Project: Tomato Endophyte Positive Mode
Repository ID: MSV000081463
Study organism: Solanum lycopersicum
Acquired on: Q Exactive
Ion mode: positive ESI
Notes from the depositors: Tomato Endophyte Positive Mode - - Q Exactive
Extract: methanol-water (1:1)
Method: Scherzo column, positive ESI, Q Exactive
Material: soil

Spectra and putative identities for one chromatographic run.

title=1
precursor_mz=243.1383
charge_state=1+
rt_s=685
71.0859 0.025
95.0857 0.027
157.1015 0.055 C12H13+ (C4H6O2 lost)
173.0963 0.030
183.1173 0.045 C14H15+ (C2H4O2 lost)
184.1248 0.038
185.0964 0.139 C13H13O+ (C3H6O lost)
186.1040 0.060
187.1123 0.031
197.0968 0.028
200.1199 0.774 C14H16O+•
201.0918 0.034 C13H13O2+ (C3H6 lost)
201.1277 0.037 C14H17O+ (C2H2O lost)
210.1044 0.037
211.1122 0.050 C15H15O+ (CH4O lost)
212.1203 0.024
213.0913 0.070 C14H13O2+ (C2H6 lost)
215.1436 0.216 C15H19O+ (CO lost)
225.1276 0.036 C16H17O+ (H2O lost)
226.0816 0.030
228.1149 0.143 C15H16O2+•
243.1384 1.000 C16H19O2+ precursor
Composition C16H19O2+; not identified further. Estimated probability 1.00.

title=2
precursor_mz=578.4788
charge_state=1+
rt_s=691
81.0701 0.131 C6H9+
93.0699 0.055 C7H9+
95.0857 0.178 C7H11+
102.0551 0.060 C4H8NO2+
105.0702 0.042 C8H9+
107.0855 0.064 C8H11+
109.1014 0.086 C8H13+
119.0858 0.047 C9H11+
121.1014 0.092 C9H13+
123.1170 0.093 C9H15+
133.1010 0.046 C10H13+
135.1167 0.085 C10H15+
137.1325 0.068 C10H17+
147.1169 0.041 C11H15+
149.1326 0.049 C11H17+
159.1172 0.042 C12H15+
163.1485 0.053 C12H19+
191.1795 0.062 C14H23+
261.2210 0.061 C18H29O+
542.4566 0.049 C35H60NO3+ (2 H2O lost)
560.4692 0.112 C35H62NO4+ (H2O lost)
578.4789 1.000 C35H64NO5+ precursor
Composition C35H64NO5+; not identified further. Estimated probability 0.94.

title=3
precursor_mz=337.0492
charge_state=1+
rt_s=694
79.0545 0.102 C6H7+
81.0702 0.288 C6H9+
83.0858 0.105
91.0544 0.079 C7H7+
93.0701 0.137 C7H9+
95.0857 0.291
105.0701 0.058 C8H9+
107.0859 0.083
109.1015 0.154
121.0109 0.269 C7H5S+
121.1013 0.092
123.0808 0.072
123.1170 0.074
133.1014 0.066
149.0059 1.000 C8H5OS+
189.0247 0.138 C10H7NOS+•
190.0325 0.430 C10H8NOS+
192.9958 0.127 C9H5O3S+
218.0277 0.087 C11H8NO2S+
234.0223 0.539 C11H8NO3S+
262.0164 0.059 C12H8NO4S+ (C2H5NO2 lost)
337.0509 0.116 C14H13N2O6S+ precursor
Ion C14H13N2O6S+, likely [M+H]+ of C14H12N2O6S; structure open. Estimated probability 0.94.

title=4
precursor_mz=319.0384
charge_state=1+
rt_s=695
81.0703 0.031
95.0857 0.023
131.0490 0.023
149.0059 0.025
160.0219 0.064 C9H6NS+
172.0396 0.045 C10H6NO2+
184.0397 0.099 C11H6NO2+
185.0475 0.101 C11H7NO2+•
188.0168 0.576 C10H6NOS+
189.0247 0.098
190.0323 0.048 C10H8NOS+
216.0119 1.000 C11H6NO2S+
218.0276 0.175 C11H8NO2S+
227.0459 0.045 C12H7N2O3+ (C2H4O2S lost)
230.0276 0.045 C12H8NO2S+ (C2H3NO3 lost)
234.0221 0.069 C11H8NO3S+ (C3H3NO2 lost)
239.0458 0.035
244.0065 0.065
262.0170 0.271 C12H8NO4S+ (C2H3NO lost)
273.0325 0.332 C13H9N2O3S+ (CH2O2 lost)
285.0529 0.029
319.0390 0.127 C14H11N2O5S+ precursor
Composition C14H11N2O5S+; not identified further. Estimated probability 1.00.

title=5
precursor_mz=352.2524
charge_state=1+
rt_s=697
70.0656 0.068 C4H8N+
71.0859 0.034
81.0702 0.179 C6H9+
83.0857 0.089 C6H11+
95.0857 0.223 C7H11+
97.1013 0.059 C7H13+
105.9959 0.239 C2H4NO2S+
109.1014 0.137 C8H13+
123.1171 0.050 C9H15+
124.0065 0.832 C2H6NO3S+
137.1327 0.023
252.2689 0.131 C17H34N+ (H4O4S lost)
334.2415 1.000 C17H36NO3S+ (H2O lost)
352.2527 0.252 C17H38NO4S+ precursor
Ion C17H38NO4S+, likely [M+H]+ of C17H37NO4S; structure open. Estimated probability 0.99.
Chance of each structure for C17H37NO4S [M+H]+: Capnine, CC(C)CCCCCCCCCCCC(O)C(N)CS(=O)(=O)O: 30% | CCCCCCCCCCCCCCC(O)C(N)CS(=O)(=O)O (in silico): 8% | none of these: 62%

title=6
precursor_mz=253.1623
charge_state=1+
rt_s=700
79.0547 0.125 C6H7+
81.0702 0.316 C6H9+
83.0860 0.137 C6H11+
91.0544 0.170 C7H7+
93.0701 0.292 C7H9+
95.0857 0.517 C7H11+
105.0701 0.605 C8H9+
107.0858 0.509 C8H11+
109.1014 0.398 C8H13+
117.0701 0.102 C9H9+
119.0858 0.365 C9H11+
121.1014 0.425 C9H13+
123.1174 0.149 C9H15+
133.1014 0.372 C10H13+
135.1171 0.260 C10H15+
147.1170 0.792 C11H15+
161.1326 0.205 C12H17+ (C3H8OS lost)
175.1490 0.145 C13H19+ (C2H6OS lost)
195.1009 0.119
197.1178 0.101
203.1798 0.556 C15H23+ (H2OS lost)
253.1625 1.000 C15H25OS+ precursor
Best ion formula, uncertain: C15H25OS+. Estimated probability 0.58.

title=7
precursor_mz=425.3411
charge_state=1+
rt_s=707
71.0860 0.142 C5H11+
79.0546 0.229 C6H7+
81.0702 0.861 C6H9+
83.0858 0.410 C6H11+
93.0701 0.385 C7H9+
95.0857 1.000 C7H11+
97.1014 0.330 C7H13+
105.0701 0.203 C8H9+
107.0857 0.419 C8H11+
109.1014 0.564 C8H13+
119.0858 0.222 C9H11+
121.1014 0.441 C9H13+
123.1170 0.212 C9H15+
133.1014 0.204 C10H13+
135.1170 0.340 C10H15+
137.1328 0.122 C10H17+
147.1172 0.135 C11H15+
149.1327 0.179 C11H17+
161.1330 0.141 C12H17+
389.3424 0.728
407.3535 0.634
425.3361 0.193
Composition C29H45O2+; not identified further. Estimated probability 0.99.

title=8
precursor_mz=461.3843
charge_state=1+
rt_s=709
79.0546 0.269 C6H7+
81.0702 0.728 C6H9+
83.0858 0.267 C6H11+
91.0544 0.164 C7H7+
93.0701 0.420 C7H9+
95.0857 0.743 C7H11+
105.0702 0.221 C8H9+
107.0856 0.408 C8H11+
109.1014 0.381 C8H13+
119.0858 0.159 C9H11+
121.1014 0.383 C9H13+
123.1172 0.179 C9H15+
127.1120 0.157 C8H15O+
133.1013 0.165 C10H13+
135.0807 0.233 C9H11O+
135.1171 0.219 C10H15+
153.0549 0.556 C8H9O3+
371.3311 0.226 C26H43O+ (H10O5 lost)
389.3426 1.000 C26H45O2+ (H8O4 lost)
407.3524 0.489 C26H47O3+ (3 H2O lost)
419.3538 0.185
447.3484 0.232
Ion C26H53O6+, likely [M+H]+ of C26H52O6; structure open. Estimated probability 0.90.
Chance of each structure for C26H52O6 [M+H]+: 2,16,17,21-tetrahydroxyhexacosanoic acid, CCCCCC(O)CCCC(O)C(O)CCCCCCCCCCCCCC(O)C(=O)O: 11% | [1,2,2,3,3-pentakis(hydroxymethyl)cycloicosyl]methanol, OCC1(CO)CCCCCCCCCCCCCCCCCC(CO)(CO)C1(CO)CO: 3% | none of these: 86%

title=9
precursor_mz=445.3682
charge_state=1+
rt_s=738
71.0859 0.208 C5H11+
81.0701 0.513 C6H9+
83.0858 0.429 C6H11+
85.1014 0.150 C6H13+
93.0701 0.261 C7H9+
95.0857 0.425 C7H11+
97.1013 0.338 C7H13+
107.0857 0.284 C8H11+
109.1013 0.244 C8H13+
111.1170 0.224 C8H15+
121.1014 0.180 C9H13+
123.1169 0.146 C9H15+
135.1170 0.173 C10H15+
139.0755 1.000 C8H11O2+
149.1328 0.171 C11H17+
163.1485 0.141 C12H19+
165.0549 0.201 C9H9O3+
165.0914 0.287 C10H13O2+
193.0860 0.160 C11H13O3+
289.2888 0.143 C21H37+
307.2994 0.229 C21H39O+
445.3692 0.352 C29H49O3+ precursor
Composition C29H49O3+; not identified further. Estimated probability 0.98.

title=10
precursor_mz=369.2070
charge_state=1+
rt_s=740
81.0702 0.063 C6H9+
93.0700 0.048 C7H9+
95.0858 0.064 C7H11+
109.1014 0.068 C8H13+
121.1013 0.066 C9H13+
123.0419 0.070
123.0806 0.044 C8H11O+
175.0396 0.038 C10H7O3+
181.0838 0.048
191.1065 0.075 C12H15O2+
201.0912 0.062 C13H13O2+
203.1066 0.043 C13H15O2+
207.0655 0.063 C11H11O4+
209.0787 0.047
213.0920 0.057 C14H13O2+
219.1019 0.085 C13H15O3+
229.0860 0.074 C14H13O3+
231.1034 0.056 C14H15O3+
247.0968 0.409 C14H15O4+
259.0964 0.074 C15H15O4+
287.1279 0.217 C17H19O4+ (C6H10 lost)
369.2065 1.000 C23H29O4+ precursor
Best ion formula, uncertain: C23H29O4+. Estimated probability 0.54.

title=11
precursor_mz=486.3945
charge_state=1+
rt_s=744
81.0701 0.035
83.0857 0.025
93.0702 0.022
95.0858 0.027
107.0856 0.021
121.0650 0.067 C8H9O+
138.0915 0.388 C8H12NO+
139.0755 0.051 C8H11O2+
162.0916 0.023
164.0709 0.112 C9H10NO2+
180.1022 1.000 C10H14NO2+
203.1070 0.025
426.3739 0.028
427.3581 0.060 C29H47O2+ (C2H5NO lost)
444.3843 0.226 C29H50NO2+ (C2H2O lost)
447.3491 0.028
486.3946 0.054 C31H52NO3+ precursor
Composition C31H52NO3+; not identified further. Estimated probability 0.98.

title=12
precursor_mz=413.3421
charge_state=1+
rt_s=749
81.0701 0.729 C6H9+
83.0857 0.352 C6H11+
93.0701 0.362 C7H9+
95.0857 1.000 C7H11+
97.0648 0.224 C6H9O+
97.1013 0.364 C7H13+
105.0700 0.353 C8H9+
107.0856 0.438 C8H11+
109.1014 0.633 C8H13+
119.0856 0.363 C9H11+
121.1014 0.389 C9H13+
123.0807 0.281 C8H11O+
123.1173 0.302 C9H15+
133.1015 0.290 C10H13+
135.1174 0.209 C10H15+
145.1014 0.331 C11H13+
147.1170 0.255 C11H15+
157.1013 0.228 C12H13+
159.1172 0.453 C12H15+
171.1174 0.235 C13H15+
395.3304 0.334 C28H43O+ (H2O lost)
413.3463 0.294 C28H45O2+ precursor
Best ion formula, uncertain: C28H45O2+. Estimated probability 0.76.

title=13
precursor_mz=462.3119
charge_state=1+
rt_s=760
130.0651 0.085 C9H8N+ indolylmethyl (quinolinium)
155.0734 0.052
171.0920 0.068 C11H11N2+
198.1280 0.486 C14H16N+
208.1123 0.059 C15H14N+
210.1280 0.272 C15H16N+
211.1359 0.337 C15H17N+•
222.1291 0.052 C16H16N+
223.1362 0.058
224.1439 0.065 C16H18N+
236.1441 0.052 C17H18N+
264.1750 0.244 C19H22N+
266.1904 0.437 C19H24N+
270.1237 0.316 C15H16N3O2+
278.1907 0.158 C20H24N+
279.1980 0.147 C20H25N+•
282.1241 0.099 C16H16N3O2+
326.1870 0.075 C19H24N3O2+
334.2533 0.224 C24H32N+
338.1866 0.876 C20H24N3O2+
350.1872 0.059 C21H24N3O2+
406.2496 1.000 C25H32N3O2+ (C4H8 lost)
echinulin, C29H39N3O2, [M+H]+, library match (level 2). SMILES C=CC(C)(C)c1[nH]c2c(CC=C(C)C)cc(CC=C(C)C)cc2c1CC1NC(=O)C(C)NC1=O

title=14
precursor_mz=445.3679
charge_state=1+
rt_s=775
71.0860 0.226 C5H11+
81.0701 0.567 C6H9+
83.0858 0.506 C6H11+
85.1014 0.180 C6H13+
93.0700 0.328 C7H9+
95.0857 0.561 C7H11+
97.1013 0.348 C7H13+
107.0856 0.333 C8H11+
109.1014 0.343 C8H13+
111.1171 0.200 C8H15+
121.1014 0.245 C9H13+
123.1172 0.188 C9H15+
135.1169 0.215 C10H15+
139.0756 1.000 C8H11O2+
149.1327 0.219 C11H17+
163.1483 0.223 C12H19+
165.0913 0.465 C10H13O2+
193.0862 0.211 C11H13O3+
203.1073 0.154 C13H15O2+
289.2882 0.177 C21H37+
307.2992 0.217 C21H39O+
445.3725 0.420 C29H49O3+ precursor
Composition C29H49O3+; not identified further. Estimated probability 0.98.

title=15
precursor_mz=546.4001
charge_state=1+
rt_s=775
71.0859 0.415 C5H11+
85.1014 0.265 C6H13+
87.0442 0.124 C4H7O2+
89.0599 1.000
91.0544 0.081 C7H7+
93.0701 0.134 C7H9+
95.0855 0.074 C7H11+
119.0858 0.071 C9H11+
121.0649 0.476 C8H9O+
133.0861 0.742
147.0806 0.110 C10H11O+
163.1115 0.075 C11H15O+
165.0914 0.239 C10H13O2+
177.1127 0.229
209.1175 0.121 C12H17O3+
247.2059 0.291 C17H27O+
276.2684 0.253 C19H34N+
291.2320 0.389 C19H31O2+
335.2582 0.074
403.2330 0.238 C20H35O8+
447.3470 0.110 C28H47O4+ (CH9NO4 lost)
529.3735 0.219 C29H53O8+ (NH3 lost)
Composition C29H56NO8+; not identified further. Estimated probability 1.00.

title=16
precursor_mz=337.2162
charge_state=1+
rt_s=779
79.0545 0.237 C6H7+
81.0701 0.953 C6H9+
83.0857 0.300 C6H11+
93.0700 0.377 C7H9+
95.0856 0.859 C7H11+
97.1014 0.181 C7H13+
105.0700 0.153 C8H9+
107.0857 0.322 C8H11+
109.1013 0.893 C8H13+
119.0856 0.186 C9H11+
121.1014 0.425 C9H13+
123.1169 0.233 C9H15+
133.1013 0.187 C10H13+
135.1171 0.221 C10H15+
147.1172 0.165 C11H15+
187.1117 0.148 C13H15O+
195.0804 0.203 C14H11O+
215.1072 1.000 C14H15O2+
229.1227 0.178 C15H17O2+
249.1274 0.146 C18H17O+ (C5H12O lost)
295.1695 0.137 C20H23O2+ (C3H6 lost)
337.2164 0.788 C23H29O2+ precursor
Composition C23H29O2+; not identified further. Estimated probability 0.98.

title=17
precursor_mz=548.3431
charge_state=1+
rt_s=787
79.0545 0.215 C6H7+
81.0701 0.914 C6H9+
83.0857 0.255 C6H11+
91.0544 0.215 C7H7+
93.0701 0.303 C7H9+
95.0857 1.000 C7H11+
97.1013 0.197 C7H13+
105.0701 0.167 C8H9+
107.0856 0.272 C8H11+
109.1013 0.533 C8H13+
119.0857 0.543 C9H11+
121.1014 0.369 C9H13+
123.1169 0.262 C9H15+
133.1013 0.297 C10H13+
135.1171 0.159 C10H15+
147.1168 0.203 C11H15+
149.1326 0.171 C11H17+
161.1330 0.249 C12H17+
245.2267 0.706 C18H29+
263.2372 0.955 C18H31O+
337.2737 0.736 C21H37O3+
447.3466 0.169
Ion C27H50NO10+, likely [M+NH4]+ of C27H46O10; structure open. Estimated probability 0.92.

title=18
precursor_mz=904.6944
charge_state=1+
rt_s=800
71.0859 0.206 C5H11+
73.0652 0.090 C4H9O+
83.0858 0.051 C6H11+
85.1014 0.185 C6H13+
87.0443 0.154 C4H7O2+
89.0599 1.000 C4H9O2+
97.1014 0.077 C7H13+
99.1171 0.024
107.0704 0.043 C4H11O3+
111.1170 0.041 C8H15+
117.0912 0.115 C6H13O2+
131.0705 0.033
133.0861 0.501 C6H13O3+
161.1176 0.024
175.0964 0.028
177.1124 0.158 C8H17O4+
221.1380 0.023
341.3421 0.029
447.3479 0.081 C28H47O4+
448.3507 0.026
Ion C46H98NO15+, likely [M+NH4]+ of C46H94O15; structure open. Class: Organooxygen compounds. Estimated probability 0.93.
Chance of each structure for C46H94O15 [M+NH4]+: CCCCCCCCCCCCCCCCCCOCCOCCOCCOCCOCCOCCOCCOCCOCCOCCOCCOCCOCCOCCO: 49% | none of these: 51%

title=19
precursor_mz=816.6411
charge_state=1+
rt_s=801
71.0859 0.228 C5H11+
73.0652 0.097 C4H9O+
83.0858 0.061 C6H11+
85.1014 0.188 C6H13+
87.0443 0.119 C4H7O2+
89.0599 1.000 C4H9O2+
97.1014 0.081 C7H13+
99.1169 0.028
107.0705 0.044 C4H11O3+
111.1171 0.040
117.0912 0.105 C6H13O2+
125.1325 0.022
131.0703 0.034
133.0861 0.525 C6H13O3+
161.1172 0.028
175.0965 0.025
177.1125 0.187 C8H17O4+
221.1383 0.025
283.1747 0.021
341.3415 0.029
447.3477 0.087 C28H47O4+
448.3527 0.023
Ion C42H90NO13+, likely [M+NH4]+ of C42H86O13; structure open. Class: Organooxygen compounds. Estimated probability 0.95.
Chance of each structure for C42H86O13 [M+NH4]+: CCCCCCCCCCCCCCCCCCOCCOCCOCCOCCOCCOCCOCCOCCOCCOCCOCCOCCO: 49% | none of these: 51%

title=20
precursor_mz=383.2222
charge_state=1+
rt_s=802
93.0700 0.069 C7H9+
95.0857 0.068 C7H11+
107.0858 0.100 C8H11+
179.0710 0.071 C10H11O3+
189.0551 0.078 C11H9O3+
191.0704 0.110 C11H11O3+
207.0655 0.200 C11H11O4+
209.0810 0.451 C11H13O4+
221.0808 0.180 C12H13O4+
233.0812 0.152 C13H13O4+
247.0968 0.265 C14H15O4+
255.1017 0.066 C16H15O3+
271.1696 0.081 C18H23O2+
273.1129 0.102 C16H17O4+
295.1327 0.144 C19H19O3+ (C5H12O lost)
299.1282 0.092 C18H19O4+ (C6H12 lost)
301.1427 0.065 C18H21O4+ (C6H10 lost)
313.1433 0.338 C19H21O4+ (C5H10 lost)
315.1583 0.170 C19H23O4+ (C5H8 lost)
327.1598 0.108 C20H23O4+ (C4H8 lost)
365.2116 0.233 C24H29O3+ (H2O lost)
383.2224 1.000 C24H31O4+ precursor
The ion is best explained as C24H31O4+.

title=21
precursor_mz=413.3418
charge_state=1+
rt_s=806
71.0859 0.158 C5H11+
81.0701 0.253 C6H9+
83.0858 0.229 C6H11+
85.1014 0.101 C6H13+
93.0700 0.102 C7H9+
95.0857 0.295 C7H11+
97.1013 0.200 C7H13+
105.0698 0.104 C8H9+
107.0857 0.142 C8H11+
109.0649 0.093 C7H9O+
109.1014 0.191 C8H13+
111.1170 0.093 C8H15+
121.0649 0.221 C8H9O+
121.1013 0.121 C9H13+
133.1015 0.090 C10H13+
135.1169 0.165 C10H15+
145.1013 0.107 C11H13+
147.0805 0.122 C10H11O+
173.0963 0.170 C12H13O+
269.1903 0.098 C19H25O+
395.3308 0.319 C28H43O+ (H2O lost)
413.3412 1.000 C28H45O2+ precursor
Composition C28H45O2+; not identified further. Estimated probability 1.00.
Chance of each structure for C28H44O2 [M+H]+: 1alpha-hydroxyvitamin D2, C=C1C(=CC=C2CCCC3(C)C2CCC3C(C)C=CC(C)C(C)C)CC(O)CC1O: 8% | CC(CCC(C)(O)C(C)C)C1CCC2C3CC=C4C=C(O)C=CC4(C)C3CCC12C: 7% | none of these: 85%

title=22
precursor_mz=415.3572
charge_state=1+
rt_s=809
71.0859 0.139 C5H11+
81.0702 0.262 C6H9+
83.0858 0.163 C6H11+
93.0700 0.151 C7H9+
95.0857 0.450 C7H11+
97.1013 0.211 C7H13+
105.0700 0.133 C8H9+
107.0857 0.174 C8H11+
109.1013 0.214 C8H13+
119.0857 0.180 C9H11+
121.1014 0.125 C9H13+
133.1013 0.175 C10H13+
145.1015 0.143 C11H13+
147.1170 0.163 C11H15+
149.0964 0.147 C10H13O+
157.1015 0.119 C12H13+
159.1172 0.160 C12H15+
175.1121 0.336 C12H15O+
229.1592 0.121
379.3368 0.166 C28H43+ (2 H2O lost)
397.3473 0.652 C28H45O+ (H2O lost)
415.3577 1.000 C28H47O2+ precursor
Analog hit: cholestan-6-oxo-3,5-diol (LMST01010126) | CC(C)CCCC(C)C1CCC2C3CC(=O)C4(O)CC(O)CCC4(C)C3CCC12C | [M+H-H2O]+ | delta +14.0157 | +CH2. 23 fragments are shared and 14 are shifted. Ion formula C28H47O2+. Reads as one more CH2 (methylated form or homolog). Treat the relationship as a lead only.

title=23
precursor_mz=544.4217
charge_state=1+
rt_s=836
71.0860 0.303 C5H11+
81.0703 0.050 C6H9+
85.1015 0.242 C6H13+
87.0444 0.070 C4H7O2+
89.0599 1.000
91.0546 0.099 C7H7+
93.0702 0.166 C7H9+
119.0857 0.065 C9H11+
121.0651 0.646 C8H9O+
133.0861 0.651
147.0806 0.097 C10H11O+
149.0963 0.048 C10H13O+
165.0914 0.440 C10H13O2+
177.1127 0.203
209.1174 0.211 C12H17O3+
271.1548 0.073 C14H23O5+
289.2526 0.146 C20H33O+
333.2793 0.263
359.2071 0.654 C18H31O7+
447.3482 0.094 C28H47O4+ (C2H11NO3 lost)
448.3504 0.055
527.3953 0.159 C30H55O7+ (NH3 lost)
Ion C30H58NO7+, likely [M+NH4]+ of C30H54O7; structure open. Estimated probability 0.98.

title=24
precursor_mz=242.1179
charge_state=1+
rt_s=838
71.0859 0.008
85.1014 0.008
154.0779 0.008
169.1015 0.010
179.0859 0.008
182.0735 0.013
184.0753 0.016 C12H10NO+ (C3H6O lost)
185.0842 0.007
196.1123 0.008
197.0600 0.045 C13H9O2+ (C2H7N lost)
197.0963 0.033 C14H13O+ (CH3NO lost)
198.0907 0.008
199.0994 0.028 C13H13NO+•
200.1074 0.024 C13H14NO+ (C2H2O lost)
212.0710 0.070 C13H10NO2+ (C2H6 lost)
214.1229 0.007
215.1065 0.007
224.1078 0.009
225.0916 0.122 C15H13O2+ (NH3 lost)
227.0945 0.239 C14H13NO2+•
242.1180 1.000 C15H16NO2+ precursor
Ion C15H16NO2+, likely [M+H]+ of C15H15NO2; structure open. Estimated probability 0.77.
Chance of each structure: Cc1cc2c(C3(N)CC3)c3oc(C)cc3cc2o1 as [M+H]+: 13% | Cc1cc2c(C(C)(C)N)c3oc(C)cc3c(O)c2o1 as [M+H-H2O]+: 3% | none of these: 84%

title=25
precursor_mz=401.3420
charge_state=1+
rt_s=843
81.0703 0.484 C6H9+
83.0858 0.376 C6H11+
93.0698 0.280 C7H9+
95.0857 0.792 C7H11+
97.1014 0.261 C7H13+
105.0700 0.283 C8H9+
107.0857 0.455 C8H11+
109.1014 0.433 C8H13+
119.0854 0.248 C9H11+
121.1015 0.308 C9H13+
123.0805 0.245 C8H11O+
133.1016 0.260 C10H13+
135.1172 0.204 C10H15+
145.1012 0.303 C11H13+
147.1165 0.215 C11H15+
157.1013 0.313 C12H13+
159.1169 0.263 C12H15+
171.1167 0.237 C13H15+
175.1118 0.281 C12H15O+
365.3203 0.298 C27H41+ (2 H2O lost)
383.3315 1.000 C27H43O+ (H2O lost)
401.3430 0.666 C27H45O2+ precursor
Ion C27H45O2+, likely [M+H]+ of C27H44O2; structure open. Estimated probability 0.87.
Chance of each structure for C27H44O2 [M+H]+: CC(C)CCCC(C)C1CCC2C3CC(O)C4=CC(=O)CCC4(C)C3CCC12C: 10% | 7-alpha-hydroxy-4-cholesten-3-one, CC(C)CCCC(C)C1CCC2C3C(O)CC4=CC(=O)CCC4(C)C3CCC12C: 9% | CC(C)CCCC(C)C1CC(O)C2C3CC=C4CC(=O)CCC4(C)C3CCC12C: 5% | CC(C)CCCC(C)C1CCC2C3C(O)CC4=CCC(=O)CC4(C)C3CCC12C: 4% | none of these: 72%
